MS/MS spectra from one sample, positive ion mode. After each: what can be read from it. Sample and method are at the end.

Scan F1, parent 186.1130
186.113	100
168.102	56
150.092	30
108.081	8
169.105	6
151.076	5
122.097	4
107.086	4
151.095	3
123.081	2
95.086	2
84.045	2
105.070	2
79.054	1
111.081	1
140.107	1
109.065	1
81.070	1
Main product ions: 168.102 C9H14NO2+, 150.092 C9H12NO+, 108.081 C7H10N+. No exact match. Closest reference: swainsonine, OC1CN2CCCC(O)C2C1O ([M+H]+ 174.1125), shifted by +12.0000 (+C). 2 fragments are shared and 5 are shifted. Formula C9H15NO3, [M+H]+. The link is tentative. RT 0.5 min.

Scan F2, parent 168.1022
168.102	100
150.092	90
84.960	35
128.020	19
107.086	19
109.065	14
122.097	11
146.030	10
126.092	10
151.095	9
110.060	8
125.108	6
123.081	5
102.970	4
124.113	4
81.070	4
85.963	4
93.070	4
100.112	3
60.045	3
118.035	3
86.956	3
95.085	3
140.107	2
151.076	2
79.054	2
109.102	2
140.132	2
Main product ions: 150.092 C9H12NO+, 107.086 C8H11+. Composition C9H14NO2+; not identified further. RT 0.8 min.

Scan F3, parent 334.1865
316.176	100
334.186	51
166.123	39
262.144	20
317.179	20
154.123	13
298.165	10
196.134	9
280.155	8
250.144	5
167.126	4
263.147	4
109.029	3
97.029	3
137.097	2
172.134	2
Assigned ions: 316.176 C15H26NO6+, 262.144 C15H20NO3+, 166.123 C10H16NO+. Ion C15H28NO7+, likely [M+H]+ of C15H27NO7; structure open. RT 1.2 min.

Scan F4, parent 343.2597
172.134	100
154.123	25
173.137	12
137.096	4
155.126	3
Peaks explained: 172.134 C9H18NO2+, 154.123 C9H16NO+. Composition C18H35N2O4+; not identified further. Class: Carboxylic acids and derivatives. RT 1.2 min.

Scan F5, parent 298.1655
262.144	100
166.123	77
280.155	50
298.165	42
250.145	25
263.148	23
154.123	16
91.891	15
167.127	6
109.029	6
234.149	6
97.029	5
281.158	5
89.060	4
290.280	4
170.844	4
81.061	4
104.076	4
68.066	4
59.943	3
Main product ions: 262.144 C15H20NO3+, 166.123 C10H16NO+. Composition C15H24NO5+; not identified further. RT 2.7 min.

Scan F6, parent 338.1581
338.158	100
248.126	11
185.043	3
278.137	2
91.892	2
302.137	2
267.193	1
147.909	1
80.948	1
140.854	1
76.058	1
Peaks explained: 248.126 C12H19NNaO3+, 185.043 C6H10NaO5+. Ion C15H25NNaO6+, likely [M+Na]+ of C15H25NO6; structure open. RT 2.8 min.

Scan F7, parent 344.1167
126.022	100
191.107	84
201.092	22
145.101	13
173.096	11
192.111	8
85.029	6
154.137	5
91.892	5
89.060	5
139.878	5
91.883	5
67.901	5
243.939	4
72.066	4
Ion C15H22NO6S+, likely [M+H]+ of C15H21NO6S; structure open. RT 2.8 min.

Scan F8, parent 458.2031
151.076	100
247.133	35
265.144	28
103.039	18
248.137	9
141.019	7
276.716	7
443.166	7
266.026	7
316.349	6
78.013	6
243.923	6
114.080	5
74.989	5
Assigned ions: 247.133 C15H19O3+, 151.076 C9H11O2+. Ion C21H32NO10+, likely [M+NH4]+ of C21H28O10; structure open. RT 3.2 min.
Possible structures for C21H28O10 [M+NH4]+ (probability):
  gamma-CEHC glucuronide, Cc1c(OC2OC(C(=O)O)C(O)C(O)C2O)cc2c(c1C)OC(C)(CCC(=O)O)CC2 0.45
  other 0.55

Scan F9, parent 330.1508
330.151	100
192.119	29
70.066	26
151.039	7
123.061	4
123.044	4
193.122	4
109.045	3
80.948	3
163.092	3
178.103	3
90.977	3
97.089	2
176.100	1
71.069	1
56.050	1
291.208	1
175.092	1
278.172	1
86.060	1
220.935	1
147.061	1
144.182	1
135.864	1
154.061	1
Peaks explained: 192.119 C12H15FN+, 70.066 C4H8N+. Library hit: Paroxetine; C19H20FNO3; [M+H]+; c1(OCC2CNCCC2c2ccc(F)cc2)ccc2c(c1)OCO2. Stereochemistry is not determined. RT 3.7 min.

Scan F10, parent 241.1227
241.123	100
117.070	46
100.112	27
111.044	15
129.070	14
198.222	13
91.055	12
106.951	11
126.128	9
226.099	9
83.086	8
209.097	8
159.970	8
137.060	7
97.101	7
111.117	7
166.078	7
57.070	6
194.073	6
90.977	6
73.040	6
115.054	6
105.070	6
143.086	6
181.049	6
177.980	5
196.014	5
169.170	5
Main product ions: 129.070 C10H9+, 117.070 C9H9+, 111.044 C6H7O2+. Composition C16H17O2+; not identified further. RT 5.6 min.

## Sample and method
Organism or sample type: Homo sapiens
Mass spectrometer: Q Exactive
Sample metadata: material: serum
Data set: U19 T1000 Serum Untargeted Metabolomics
Tags: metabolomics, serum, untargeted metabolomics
